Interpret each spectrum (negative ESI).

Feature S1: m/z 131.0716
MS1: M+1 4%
pk 48.070 7
pk 52.922 7
pk 69.035 9 [C4H5O- (loss of C2H6O2)]
pk 85.066 85 [C5H9O- (loss of CH2O2)]
pk 131.072 100 [C6H11O3- (precursor)]
ID: Ion formula C6H11O3-; adduct and structure open. RT = 146 s Collision energy 77.

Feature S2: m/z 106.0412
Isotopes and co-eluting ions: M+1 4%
pk 41.015 28
pk 53.892 2
pk 64.019 4 [C4H2N- (loss of CH2N2)]
pk 65.015 9 [C3HN2- (loss of C2H3N)]
pk 78.876 2
pk 106.041 100 [C5H4N3- (precursor)]
ID: Ion C5H4N3-, likely [M-H]- of C5H5N3; structure open. RT = 147 s Collision energy 77.
Possible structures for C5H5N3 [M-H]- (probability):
5-ethynyl-1H-imidazol-2-amine, C#Cc1cnc(N)[nH]1 (0.11)
CC(CC#N)=NC#N (in silico) (0.04)
none of these (0.85)

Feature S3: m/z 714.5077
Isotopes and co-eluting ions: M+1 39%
pk 78.959 18 [O3P-]
pk 140.012 6 [C2H7NO4P-]
pk 196.039 3
pk 253.217 100 [C16H29O2-]
pk 253.252 3
pk 279.233 2
pk 281.249 45 [C18H33O2-]
ID: [M-H]- of PE 16:1_18:1, C39H74NO8P (rule-based lipid annotation). RT = 148 s Collision energy 77.

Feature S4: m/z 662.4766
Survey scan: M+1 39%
pk 78.959 16 [O3P-]
pk 140.012 5 [C2H7NO4P-]
pk 227.202 100 [C14H27O2-]
pk 255.233 39 [C16H31O2-]
pk 626.182 3
ID: Head-group and chain ions give phosphatidylethanolamine: PE 14:0_16:0, C35H70NO8P, [M-H]-. RT = 148 s Collision energy 77.

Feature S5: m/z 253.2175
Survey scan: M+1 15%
pk 57.052 4
pk 68.997 3
pk 92.944 4
pk 209.156 12 [C13H21O2- (loss of C3H8)]
pk 253.218 100 [C16H29O2- (precursor)]
ID: Ion formula C16H29O2-; adduct and structure open. Possibly formed in the source. RT = 148 s Collision energy 77.

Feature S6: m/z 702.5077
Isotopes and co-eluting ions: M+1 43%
pk 78.959 19 [O3P-]
pk 83.022 3
pk 140.012 7 [C2H7NO4P-]
pk 191.238 4
pk 253.217 5 [C16H29O2-]
pk 255.233 41 [C16H31O2-]
pk 267.233 100 [C17H31O2-]
pk 281.249 7 [C18H33O2-]
ID: phosphatidylethanolamine; PE 16:0_17:1; C38H74NO8P; [M-H]-. RT = 148 s Collision energy 77.

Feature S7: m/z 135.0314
pk 41.015 2
pk 65.015 13 [C3HN2- (loss of C2H2N2O)]
pk 66.010 7
pk 80.965 8
pk 81.965 1
pk 92.025 59 [C4H2N3- (loss of HNCO)]
pk 99.926 5
pk 133.016 1
pk 135.032 100 [C5H3N4O- (precursor)]
ID: Ion formula C5H3N4O-; adduct and structure open. Likely class: Imidazopyrimidines. RT = 149 s Collision energy 77.

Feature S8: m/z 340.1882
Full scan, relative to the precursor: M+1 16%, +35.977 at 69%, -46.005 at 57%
pk 116.072 100 [C5H10NO2-]
pk 127.052 13 [C5H7N2O2-]
pk 130.088 31 [C6H12NO2-]
pk 155.083 9 [C7H11N2O2-]
pk 179.120 10 [C10H15N2O-]
pk 180.103 11 [C10H14NO2-]
pk 185.165 15
pk 223.109 28 [C11H15N2O3-]
pk 296.198 29 [C15H26N3O3- (loss of CO2)]
pk 340.187 41 [C16H26N3O5- (precursor)]
ID: Ion formula C16H26N3O5-; adduct and structure open. RT = 149 s Collision energy 77.

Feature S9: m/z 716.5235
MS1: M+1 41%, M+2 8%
pk 78.959 15 [O3P-]
pk 140.012 5 [C2H7NO4P-]
pk 196.038 3
pk 253.218 5 [C16H29O2-]
pk 254.222 3
pk 255.233 40 [C16H31O2-]
pk 281.249 100 [C18H33O2-]
pk 452.278 2
ID: Lipid: PE 16:0_18:1 (C39H76NO8P, [M-H]-). RT = 150 s Collision energy 77.

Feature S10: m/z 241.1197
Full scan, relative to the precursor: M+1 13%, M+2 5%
pk 82.030 42 [C4H4NO-]
pk 130.088 20 [C6H12NO2-]
pk 141.104 29 [C7H13N2O-]
pk 197.130 100 [C10H17N2O2- (loss of CO2)]
pk 217.085 23
pk 241.119 50 [C11H17N2O4- (precursor)]
ID: Ion C11H17N2O4-, likely [M-H]- of C11H18N2O4; structure open. Likely class: Carboxylic acids and derivatives. RT = 151 s Collision energy 77.
Possible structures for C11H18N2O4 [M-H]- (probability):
Pyroglutamylleucine, CC(C)CC(NC(=O)C1CCC(=O)N1)C(=O)O (0.48)
PyroglutamylIsoleucine, CCC(C)C(NC(=O)C1CCC(=O)N1)C(=O)O (0.14)
2-[(5-oxopyrrolidine-2-carbonyl)amino]hexanoic acid, CCCCC(NC(=O)C1CCC(=O)N1)C(=O)O (0.09)
none of these (0.29)

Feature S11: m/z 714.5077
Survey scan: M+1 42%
pk 78.959 16 [O3P-]
pk 140.013 5 [C2H7NO4P-]
pk 196.038 3
pk 253.192 2
pk 253.218 100 [C16H29O2-]
pk 279.233 2
pk 281.249 44 [C18H33O2-]
ID: Level 3: PE 16:1_18:1 | C39H74NO8P | [M-H]-. Chain lengths come from the fragments; sn-positions and double-bond positions are open. RT = 151 s Collision energy 77.

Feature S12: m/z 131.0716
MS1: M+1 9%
pk 65.015 12
pk 85.066 100 [C5H9O- (loss of CH2O2)]
pk 89.015 14
pk 99.009 16
pk 131.072 74 [C6H11O3- (precursor)]
ID: Ion formula C6H11O3-; adduct and structure open. RT = 151 s Collision energy 77.

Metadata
Sample origin: Escherichia coli
Acquired on: Thermo Orbitrap Exploris 240
Preparation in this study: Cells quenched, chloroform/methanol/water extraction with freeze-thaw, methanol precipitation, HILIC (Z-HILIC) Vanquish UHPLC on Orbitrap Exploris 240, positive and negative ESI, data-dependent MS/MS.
Time: 2 h
Dose: 4x MIC
Material: bacterial cell pellet
Strain: clinical isolate
Title: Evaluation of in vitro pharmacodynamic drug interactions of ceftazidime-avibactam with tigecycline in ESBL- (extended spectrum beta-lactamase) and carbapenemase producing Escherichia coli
